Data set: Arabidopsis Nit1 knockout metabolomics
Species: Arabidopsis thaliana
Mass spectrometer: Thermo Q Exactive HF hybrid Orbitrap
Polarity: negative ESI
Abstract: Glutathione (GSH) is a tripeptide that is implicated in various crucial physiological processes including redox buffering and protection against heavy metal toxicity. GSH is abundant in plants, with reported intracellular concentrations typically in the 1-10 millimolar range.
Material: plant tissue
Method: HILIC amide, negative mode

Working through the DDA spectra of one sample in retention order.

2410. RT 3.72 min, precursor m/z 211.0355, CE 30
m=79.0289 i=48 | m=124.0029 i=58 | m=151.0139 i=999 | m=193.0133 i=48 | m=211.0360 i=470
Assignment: Ion formula C8H7N2O5-; adduct and structure open. Estimated probability 0.93.
Assigned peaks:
211.0360 precursor
79.0289 C4H3N2-

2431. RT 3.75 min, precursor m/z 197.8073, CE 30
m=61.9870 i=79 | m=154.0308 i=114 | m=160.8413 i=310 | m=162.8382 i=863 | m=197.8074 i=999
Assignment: No confident match or formula.

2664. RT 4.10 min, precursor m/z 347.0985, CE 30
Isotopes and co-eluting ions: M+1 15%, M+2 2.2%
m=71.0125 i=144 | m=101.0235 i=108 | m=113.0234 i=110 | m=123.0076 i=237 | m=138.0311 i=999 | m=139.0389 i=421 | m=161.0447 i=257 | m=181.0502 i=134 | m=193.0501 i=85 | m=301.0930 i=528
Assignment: Ion formula C14H19O10-; adduct and structure open. Likely class: Organooxygen compounds. Estimated probability 1.00.
Assigned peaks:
193.0501 C10H9O4-
181.0502 C9H9O4-
161.0447 C6H9O5-
139.0389 C7H7O3-
138.0311 C7H6O3-•
113.0234 C5H5O3-
101.0235 C4H5O3-
71.0125 C3H3O2-

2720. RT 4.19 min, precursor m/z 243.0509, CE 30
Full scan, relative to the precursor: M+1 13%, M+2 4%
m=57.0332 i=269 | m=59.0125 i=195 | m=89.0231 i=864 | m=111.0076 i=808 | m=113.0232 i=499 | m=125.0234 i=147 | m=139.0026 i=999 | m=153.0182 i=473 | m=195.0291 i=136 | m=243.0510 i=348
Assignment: Likely formula C10H12O7 ([M-H]-, ion C10H11O7-). Estimated probability 0.97.
Assigned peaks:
243.0510 precursor
195.0291 C9H7O5- (CH4O2 lost)
153.0182 C7H5O4- (C3H6O3 lost)
125.0234 C6H5O3-
113.0232 C5H5O3-
111.0076 C5H3O3-
89.0231 C3H5O3-
59.0125 C2H3O2-
57.0332 C3H5O-

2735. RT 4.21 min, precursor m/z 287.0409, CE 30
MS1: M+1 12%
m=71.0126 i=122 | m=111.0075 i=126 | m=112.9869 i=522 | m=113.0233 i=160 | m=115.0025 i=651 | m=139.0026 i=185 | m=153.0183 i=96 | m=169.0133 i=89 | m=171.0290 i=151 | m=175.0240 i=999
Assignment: Best ion formula, uncertain: C11H11O9-. Estimated probability 0.76.
Assigned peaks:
175.0240 C6H7O6-
171.0290 C7H7O5-
169.0133 C7H5O5-
153.0183 C7H5O4-
115.0025 C4H3O4-
113.0233 C5H5O3-
112.9869 C4HO4-
111.0075 C5H3O3-
71.0126 C3H3O2-

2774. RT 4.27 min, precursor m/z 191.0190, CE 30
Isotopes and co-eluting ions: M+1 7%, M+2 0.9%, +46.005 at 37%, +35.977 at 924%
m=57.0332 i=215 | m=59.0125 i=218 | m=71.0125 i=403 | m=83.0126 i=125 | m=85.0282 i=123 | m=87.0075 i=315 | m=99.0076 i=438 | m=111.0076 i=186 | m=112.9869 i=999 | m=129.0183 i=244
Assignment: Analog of Glucono-1,5-lactone (O=C1OC(CO)C(O)C(O)C1O); mass difference +13.9793, +O -H2. So [M-H]- of C6H8O7. The formula is firmer than the structure.
Assigned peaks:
129.0183 C5H5O4- (CH2O3 lost)
112.9869 C4HO4- (C2H6O3 lost)
111.0076 C5H3O3- (CH4O4 lost)
99.0076 C4H3O3- (C2H4O4 lost)
87.0075 C3H3O3-
85.0282 C4H5O2-
83.0126 C4H3O2-
71.0125 C3H3O2-
59.0125 C2H3O2-
57.0332 C3H5O-

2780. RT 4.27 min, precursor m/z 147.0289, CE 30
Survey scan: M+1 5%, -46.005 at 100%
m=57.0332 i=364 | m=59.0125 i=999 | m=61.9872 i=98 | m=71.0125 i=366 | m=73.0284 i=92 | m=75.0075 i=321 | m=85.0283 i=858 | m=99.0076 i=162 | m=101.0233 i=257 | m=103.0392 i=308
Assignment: Ion formula C5H7O5-; adduct and structure open. Estimated probability 1.00.
Assigned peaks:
103.0392 C4H7O3- (CO2 lost)
101.0233 C4H5O3- (CH2O2 lost)
99.0076 C4H3O3- (CH4O2 lost)
85.0283 C4H5O2- (CH2O3 lost)
75.0075 C2H3O3- (C3H4O2 lost)
73.0284 C3H5O2- (C2H2O3 lost)
71.0125 C3H3O2- (C2H4O3 lost)
59.0125 C2H3O2- (C3H4O3 lost)
57.0332 C3H5O- (C2H2O4 lost)

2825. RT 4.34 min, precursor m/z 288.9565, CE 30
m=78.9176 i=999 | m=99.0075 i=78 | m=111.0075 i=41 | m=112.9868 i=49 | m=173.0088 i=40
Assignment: Not annotated.

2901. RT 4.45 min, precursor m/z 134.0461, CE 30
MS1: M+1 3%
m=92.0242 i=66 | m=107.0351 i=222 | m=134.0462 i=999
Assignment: Likely formula C5H5N5 ([M-H]-, ion C5H4N5-). Estimated probability 0.98.
Assigned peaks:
134.0462 precursor
107.0351 C4H3N4- (HCN lost)
92.0242 C4H2N3- (CH2N2 lost)
Chance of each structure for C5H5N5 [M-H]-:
30% Adenine, Nc1nc[nH]c2ncnc1-2
6% 1H-Pyrazolo[3,4-d]pyrimidin-4-amine, Nc1ncnc2[nH]ncc12
64% not listed

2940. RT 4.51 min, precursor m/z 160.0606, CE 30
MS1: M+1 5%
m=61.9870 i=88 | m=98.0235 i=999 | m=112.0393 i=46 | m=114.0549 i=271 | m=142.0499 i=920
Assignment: Best ion formula, uncertain: C6H10NO4-. Estimated probability 0.90.
Assigned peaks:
142.0499 C6H8NO3- (H2O lost)
114.0549 C5H8NO2- (CH2O2 lost)
112.0393 C5H6NO2- (CH4O2 lost)
98.0235 C4H4NO2- (C2H6O2 lost)

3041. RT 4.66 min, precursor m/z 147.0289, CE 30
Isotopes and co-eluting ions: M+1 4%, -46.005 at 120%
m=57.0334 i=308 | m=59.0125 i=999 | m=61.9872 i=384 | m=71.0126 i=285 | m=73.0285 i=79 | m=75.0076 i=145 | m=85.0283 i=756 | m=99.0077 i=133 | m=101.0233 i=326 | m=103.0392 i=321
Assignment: Ion formula C5H7O5-; adduct and structure open. Estimated probability 1.00.
Assigned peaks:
103.0392 C4H7O3- (CO2 lost)
101.0233 C4H5O3- (CH2O2 lost)
99.0077 C4H3O3- (CH4O2 lost)
85.0283 C4H5O2- (CH2O3 lost)
75.0076 C2H3O3- (C3H4O2 lost)
73.0285 C3H5O2- (C2H2O3 lost)
71.0126 C3H3O2- (C2H4O3 lost)
59.0125 C2H3O2- (C3H4O3 lost)
57.0334 C3H5O- (C2H2O4 lost)

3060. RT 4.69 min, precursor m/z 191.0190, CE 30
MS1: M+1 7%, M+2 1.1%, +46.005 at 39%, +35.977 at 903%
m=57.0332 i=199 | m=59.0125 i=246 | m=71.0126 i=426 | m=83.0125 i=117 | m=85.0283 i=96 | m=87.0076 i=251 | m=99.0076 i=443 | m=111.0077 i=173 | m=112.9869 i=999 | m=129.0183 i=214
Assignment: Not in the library, but it fragments like Glucono-1,5-lactone (O=C1OC(CO)C(O)C(O)C1O) offset by +13.9793 = +O -H2. That gives C6H8O7 ([M-H]-). Reads as CH2 oxidized to a carbonyl. The scaffold is a hypothesis.
Assigned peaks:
129.0183 C5H5O4- (CH2O3 lost)
112.9869 C4HO4- (C2H6O3 lost)
111.0077 C5H3O3- (CH4O4 lost)
99.0076 C4H3O3- (C2H4O4 lost)
87.0076 C3H3O3-
85.0283 C4H5O2-
83.0125 C4H3O2-
71.0126 C3H3O2-
59.0125 C2H3O2-
57.0332 C3H5O-

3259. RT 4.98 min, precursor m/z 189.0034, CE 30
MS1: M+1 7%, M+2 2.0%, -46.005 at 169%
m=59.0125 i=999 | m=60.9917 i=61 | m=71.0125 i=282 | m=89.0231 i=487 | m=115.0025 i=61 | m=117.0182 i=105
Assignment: Ion formula C6H5O7-; adduct and structure open. This ion alone may not settle the call. Estimated probability 0.91.
Assigned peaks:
117.0182 C4H5O4- (C2O3 lost)
115.0025 C4H3O4- (C2H2O3 lost)
89.0231 C3H5O3- (C3O4 lost)
71.0125 C3H3O2-
60.9917 CHO3-
59.0125 C2H3O2-

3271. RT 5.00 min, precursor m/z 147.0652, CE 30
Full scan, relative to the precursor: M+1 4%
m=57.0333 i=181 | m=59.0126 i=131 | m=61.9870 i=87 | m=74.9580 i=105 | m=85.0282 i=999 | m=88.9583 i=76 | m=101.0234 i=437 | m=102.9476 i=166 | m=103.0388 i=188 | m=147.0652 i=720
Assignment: Ion formula C6H11O4-; adduct and structure open. Estimated probability 1.00.
Assigned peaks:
147.0652 precursor
103.0388 C4H7O3- (C2H4O lost)
101.0234 C4H5O3- (C2H6O lost)
85.0282 C4H5O2- (C2H6O2 lost)
59.0126 C2H3O2- (C4H8O2 lost)
57.0333 C3H5O- (C3H6O3 lost)

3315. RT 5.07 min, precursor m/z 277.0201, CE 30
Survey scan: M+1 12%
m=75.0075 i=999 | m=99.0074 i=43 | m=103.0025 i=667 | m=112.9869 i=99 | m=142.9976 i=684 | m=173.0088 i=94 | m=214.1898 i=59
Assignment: Likely formula C9H10O10 ([M-H]-, ion C9H9O10-). Estimated probability 0.71.
Assigned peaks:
173.0088 C6H5O6-
142.9976 C5H3O5-
112.9869 C4HO4-
103.0025 C3H3O4-
99.0074 C4H3O3-
75.0075 C2H3O3-

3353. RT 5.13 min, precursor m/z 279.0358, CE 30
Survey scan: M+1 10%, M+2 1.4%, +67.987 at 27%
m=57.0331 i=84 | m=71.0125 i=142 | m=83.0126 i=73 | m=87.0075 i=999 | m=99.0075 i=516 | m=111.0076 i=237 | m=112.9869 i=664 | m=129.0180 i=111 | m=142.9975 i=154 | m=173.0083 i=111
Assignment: Ion formula C9H11O10-; adduct and structure open. This ion alone may not settle the call. Estimated probability 0.94.
Assigned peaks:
173.0083 C6H5O6-
142.9975 C5H3O5-
129.0180 C5H5O4-
112.9869 C4HO4-
111.0076 C5H3O3-
99.0075 C4H3O3-
87.0075 C3H3O3-
83.0126 C4H3O2-
71.0125 C3H3O2-
57.0331 C3H5O-

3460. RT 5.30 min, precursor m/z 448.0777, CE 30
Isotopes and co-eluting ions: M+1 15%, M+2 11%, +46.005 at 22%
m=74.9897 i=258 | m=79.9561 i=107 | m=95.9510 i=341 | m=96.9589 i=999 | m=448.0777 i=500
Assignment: Level 2: Glucolesquerellin | C14H27NO9S3 | [M-H]- | CSCCCCCCC(=NOS(=O)(=O)O)SC1OC(CO)C(O)C(O)C1O.
Assigned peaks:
448.0777 precursor
96.9589 HO4S- hydrogen sulfate
74.9897 C2H3OS-

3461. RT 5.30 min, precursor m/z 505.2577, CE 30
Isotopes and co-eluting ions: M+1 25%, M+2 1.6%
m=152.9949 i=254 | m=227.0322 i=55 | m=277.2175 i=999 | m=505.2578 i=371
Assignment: lysophosphatidylglycerol; LPG 18:3; C24H43O9P; [M-H]-.
Assigned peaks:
505.2578 precursor
152.9949 C3H6O5P-

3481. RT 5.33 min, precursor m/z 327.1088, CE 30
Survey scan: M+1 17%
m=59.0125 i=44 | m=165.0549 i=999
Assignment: Likely formula C15H20O8 ([M-H]-, ion C15H19O8-). Estimated probability 1.00.
Assigned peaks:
165.0549 C9H9O3-
59.0125 C2H3O2-

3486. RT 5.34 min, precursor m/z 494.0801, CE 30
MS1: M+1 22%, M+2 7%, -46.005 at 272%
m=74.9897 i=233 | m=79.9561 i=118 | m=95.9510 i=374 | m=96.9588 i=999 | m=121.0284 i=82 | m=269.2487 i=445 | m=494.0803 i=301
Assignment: Ion formula C18H24NO11S2-; adduct and structure open. Estimated probability 0.98.
Assigned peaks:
494.0803 precursor
121.0284 C7H5O2-
96.9588 HO4S-
74.9897 C2H3OS-
